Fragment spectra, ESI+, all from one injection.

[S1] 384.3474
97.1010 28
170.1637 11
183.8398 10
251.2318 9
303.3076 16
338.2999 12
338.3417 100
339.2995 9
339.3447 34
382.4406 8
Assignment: Ion formula C23H46NO3+; adduct and structure open. (p = 0.98). tR 461 s.
Annotated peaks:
m/z 97.1010 C7H13+
m/z 338.3417 C22H44NO+

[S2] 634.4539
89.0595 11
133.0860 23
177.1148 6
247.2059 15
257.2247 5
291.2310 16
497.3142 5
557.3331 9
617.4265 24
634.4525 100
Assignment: Ion formula C33H64NO10+; adduct and structure open. (p = 1.00). tR 382 s.
Annotated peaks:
m/z 89.0595 C4H9O2+
m/z 247.2059 C17H27O+
m/z 257.2247 C19H29+
m/z 291.2310 C19H31O2+
m/z 617.4265 C33H61O10+
m/z 634.4525 precursor

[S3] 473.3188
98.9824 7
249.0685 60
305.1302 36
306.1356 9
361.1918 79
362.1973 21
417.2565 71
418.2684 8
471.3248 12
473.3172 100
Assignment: Likely formula C29H45O3P ([M+H]+, ion C29H46O3P+). Likely class: Benzene and substituted derivatives. (p = 0.91). tR 502 s.
Annotated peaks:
m/z 305.1302 C17H22O3P+
m/z 361.1918 C21H30O3P+
m/z 417.2565 C25H38O3P+
m/z 473.3172 precursor
Structure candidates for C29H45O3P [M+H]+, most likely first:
25% CC(C)(C)c1ccc(OP(C)(=O)Oc2ccc(C(C)(C)C)cc2C(C)(C)C)c(C(C)(C)C)c1
14% bis(2,4-ditert-butylphenyl) methyl phosphite, COP(Oc1ccc(C(C)(C)C)cc1C(C)(C)C)Oc1ccc(C(C)(C)C)cc1C(C)(C)C
11% Cc1cc(C(C)(C)C)c(OP(O)Oc2ccc(C(C)(C)C)cc2C(C)(C)C)c(C(C)(C)C)c1
50% something else

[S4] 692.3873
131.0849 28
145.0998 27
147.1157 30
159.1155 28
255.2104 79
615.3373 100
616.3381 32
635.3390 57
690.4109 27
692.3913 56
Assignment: Formula only (level 4): C41H47F2N7O, [M+H]+. tR 363 s.
Annotated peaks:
m/z 131.0849 C10H11+
m/z 147.1157 C11H15+
m/z 159.1155 C12H15+
m/z 635.3390 C39H43F2N5O+•
m/z 692.3913 precursor

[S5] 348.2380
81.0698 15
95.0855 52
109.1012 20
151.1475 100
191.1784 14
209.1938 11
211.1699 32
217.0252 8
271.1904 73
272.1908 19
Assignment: Likely formula C17H30O6 ([M+NH4]+, ion C17H34NO6+). Likely class: Carboxylic acids and derivatives. (p = 0.95). tR 346 s.
Annotated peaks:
m/z 81.0698 C6H9+
m/z 95.0855 C7H11+
m/z 109.1012 C8H13+
m/z 151.1475 C11H19+
m/z 191.1784 C14H23+
m/z 211.1699 C13H23O2+
m/z 271.1904 C15H27O4+
Structure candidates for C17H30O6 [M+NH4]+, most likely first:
13% (3,7-diacetyloxy-2,8-dimethylnonan-5-yl) acetate, CC(=O)OC(CC(OC(C)=O)C(C)C)CC(OC(C)=O)C(C)C
11% CCCCCCCCC(OC(C)=O)C(COC(C)=O)OC(C)=O (in silico)
76% something else

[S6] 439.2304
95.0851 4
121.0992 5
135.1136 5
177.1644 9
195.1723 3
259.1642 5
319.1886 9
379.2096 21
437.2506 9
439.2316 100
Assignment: Likely formula C21H36O8 ([M+Na]+, ion C21H36NaO8+). Likely class: Carboxylic acids and derivatives. (p = 0.94). tR 345 s.
Annotated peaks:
m/z 95.0851 C7H11+
m/z 177.1644 C13H21+
m/z 195.1723 C11H24NaO+
m/z 439.2316 precursor

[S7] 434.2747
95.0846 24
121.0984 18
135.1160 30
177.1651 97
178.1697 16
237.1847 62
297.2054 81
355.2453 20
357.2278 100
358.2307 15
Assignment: Likely formula C21H36O8 ([M+NH4]+, ion C21H40NO8+). Likely class: Carboxylic acids and derivatives. (p = 0.98). tR 344 s.
Annotated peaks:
m/z 95.0846 C7H11+
m/z 135.1160 C10H15+
m/z 237.1847 C15H25O2+
m/z 297.2054 C17H29O4+
m/z 355.2453 C20H35O5+
m/z 357.2278 C19H33O6+
Structure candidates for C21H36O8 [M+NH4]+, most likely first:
7% [7-acetyloxy-4,4-bis(3-acetyloxypropyl)heptyl] acetate, CC(=O)OCCCC(CCCOC(C)=O)(CCCOC(C)=O)CCCOC(C)=O
5% [(2S,3S,4R)-2,3,4-triacetyloxytridecyl] acetate, CCCCCCCCCC(OC(C)=O)C(OC(C)=O)C(COC(C)=O)OC(C)=O
88% something else

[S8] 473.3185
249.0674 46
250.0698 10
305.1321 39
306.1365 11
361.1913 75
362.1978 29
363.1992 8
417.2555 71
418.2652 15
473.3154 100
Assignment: Likely formula C29H45O3P ([M+H]+, ion C29H46O3P+). Likely class: Benzene and substituted derivatives. (p = 0.92). tR 502 s.
Annotated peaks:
m/z 249.0674 C13H14O3P+
m/z 361.1913 C21H30O3P+
m/z 362.1978 C21H31O3P+•
m/z 417.2555 C25H38O3P+
m/z 473.3154 precursor
Structure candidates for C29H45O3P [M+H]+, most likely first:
25% CC(C)(C)c1ccc(OP(C)(=O)Oc2ccc(C(C)(C)C)cc2C(C)(C)C)c(C(C)(C)C)c1
14% bis(2,4-ditert-butylphenyl) methyl phosphite, COP(Oc1ccc(C(C)(C)C)cc1C(C)(C)C)Oc1ccc(C(C)(C)C)cc1C(C)(C)C
11% Cc1cc(C(C)(C)C)c(OP(O)Oc2ccc(C(C)(C)C)cc2C(C)(C)C)c(C(C)(C)C)c1
50% something else

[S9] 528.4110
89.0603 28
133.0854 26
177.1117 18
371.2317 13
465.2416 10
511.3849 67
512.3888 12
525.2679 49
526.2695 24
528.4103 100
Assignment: Likely formula C26H54O9 ([M+NH4]+, ion C26H58NO9+). Likely class: Organooxygen compounds. (p = 0.99). tR 353 s.
Annotated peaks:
m/z 89.0603 C4H9O2+
m/z 511.3849 C26H55O9+
m/z 528.4103 precursor
Structure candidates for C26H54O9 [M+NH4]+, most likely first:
45% CCCCCCCCCCOCCOCCOCCOCCOCCOCCOCCOCCO
5% CC(C)CCCCCCCOCCOCCOCCOCCOCCOCCOCCOCCO
4% CCCCCC(CCC)COCCOCCOCCOCCOCCOCCOCCOCCO
46% something else

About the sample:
Instrument: maXis
Study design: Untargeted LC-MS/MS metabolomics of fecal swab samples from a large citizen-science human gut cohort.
This injection: run type: blank
Study: AmericanGut3K dataset
